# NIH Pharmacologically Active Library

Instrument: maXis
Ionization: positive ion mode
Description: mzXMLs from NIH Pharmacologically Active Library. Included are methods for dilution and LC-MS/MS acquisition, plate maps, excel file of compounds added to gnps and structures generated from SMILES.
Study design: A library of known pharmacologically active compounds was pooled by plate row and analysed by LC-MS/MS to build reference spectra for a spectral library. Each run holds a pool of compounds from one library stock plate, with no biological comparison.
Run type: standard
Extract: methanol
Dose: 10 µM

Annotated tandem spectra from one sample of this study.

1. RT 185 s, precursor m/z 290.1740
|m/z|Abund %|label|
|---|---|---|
|290.173|59|precursor|
|216.935|8||
|202.101|12||
|145.052|16||
|143.095|8||
|142.121|26|C8H16NO+ (loss of C9H8O2)|
|140.109|8||
|125.113|9||
|124.111|100|C8H14N+ (loss of C9H10O3)|
|123.118|15|C9H15+ (loss of C8H9NO3)|
|122.098|7|C8H12N+ (loss of C9H12O3)|
|109.089|10||
|103.020|8||
|102.109|8||
|101.908|8||
|101.026|8||
|96.081|14|C6H10N+ (loss of C11H14O3)|
|94.066|9|C6H8N+ (loss of C11H16O3)|
|93.068|22|C7H9+ (loss of C10H15NO3)|
|92.058|8||
|91.054|15|C7H7+ (loss of C10H17NO3)|
|77.020|7||
Interpretation: The ion is C17H24NO3+.

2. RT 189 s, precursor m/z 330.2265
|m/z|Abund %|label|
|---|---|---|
|285.206|3||
|144.147|3||
|143.128|3||
|143.092|4||
|142.120|18|C8H16NO+ (loss of C9H16O4)|
|139.891|3||
|133.047|5||
|124.120|4||
|123.116|24|C9H15+|
|121.096|3||
|117.110|4||
|116.106|100|C6H14NO+|
|115.858|4||
|115.037|12|C5H7O3+|
|105.069|5|C8H9+|
|103.055|4||
|95.082|4||
|94.949|4||
|88.924|3||
|73.028|4||
|55.981|3||
|51.001|3||
Interpretation: C17H32NO5+; most likely C17H31NO5 as [M+H]+. No structure assigned. Class: Fatty Acyls.
Chance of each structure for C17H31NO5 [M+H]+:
COCCN1C(C)(C)CC(OC(=O)CCCC(=O)O)CC1(C)C (in silico): 0.09
COCCN1C(C)(C)CC(OC(=O)CCC(=O)OC)CC1(C)C (in silico): 0.06
other: 0.85

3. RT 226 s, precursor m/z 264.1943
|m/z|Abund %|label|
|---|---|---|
|264.193|11|precursor|
|255.136|9||
|199.961|9||
|192.107|23||
|191.105|78|C12H15O2+ (loss of C4H11N)|
|174.906|10||
|164.924|10||
|163.088|10||
|162.067|18||
|150.066|10||
|149.058|9|C9H9O2+ (loss of C7H17N)|
|120.973|17||
|119.084|32|C9H11+ (loss of C7H15NO2)|
|106.034|11||
|105.067|9||
|105.032|16|C7H5O+ (loss of C9H21NO)|
|102.087|9||
|100.110|30||
|93.968|11||
|92.056|9||
|91.053|100|C7H7+ (loss of C9H19NO2)|
|76.930|9||
Interpretation: The ion is C16H26NO2+.

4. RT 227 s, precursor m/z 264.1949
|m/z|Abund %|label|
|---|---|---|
|217.094|4||
|193.110|6||
|192.107|22||
|191.105|100|C12H15O2+ (loss of C4H11N)|
|178.122|5|C11H16NO+ (loss of C5H10O)|
|163.069|4||
|162.068|10||
|158.099|5||
|156.163|4||
|152.976|4||
|149.060|7|C9H9O2+ (loss of C7H17N)|
|120.085|5||
|119.084|21|C9H11+ (loss of C7H15NO2)|
|118.123|11|C6H16NO+ (loss of C10H10O)|
|118.037|6||
|116.104|5||
|101.119|4||
|100.113|16|C6H14N+ (loss of C10H12O2)|
|92.057|7||
|91.053|40|C7H7+ benzyl/tropylium|
|59.893|5||
|47.984|4||
Interpretation: [M+H]+ of C16H25NO2: Butetamate, CCC(C(=O)OCCN(CC)CC)c1ccccc1.
Chance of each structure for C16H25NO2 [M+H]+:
Butetamate, CCC(C(=O)OCCN(CC)CC)c1ccccc1: 1.00
other: 0.00

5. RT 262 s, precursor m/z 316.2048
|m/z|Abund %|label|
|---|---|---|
|314.250|1||
|242.901|1||
|213.142|1||
|212.140|6||
|196.117|2||
|195.110|2||
|180.114|1||
|168.085|4||
|167.085|26|C13H11+ (loss of C10H15N)|
|166.080|2||
|165.071|3||
|152.059|5||
|117.068|7|C9H9+ (loss of C14H17N)|
|115.054|3||
|106.073|7||
|105.069|100|C8H9+|
|104.985|1||
|104.058|2||
|103.054|10|C8H7+|
|102.039|1||
|91.054|3||
|72.977|1||
Interpretation: The ion is C23H26N+.
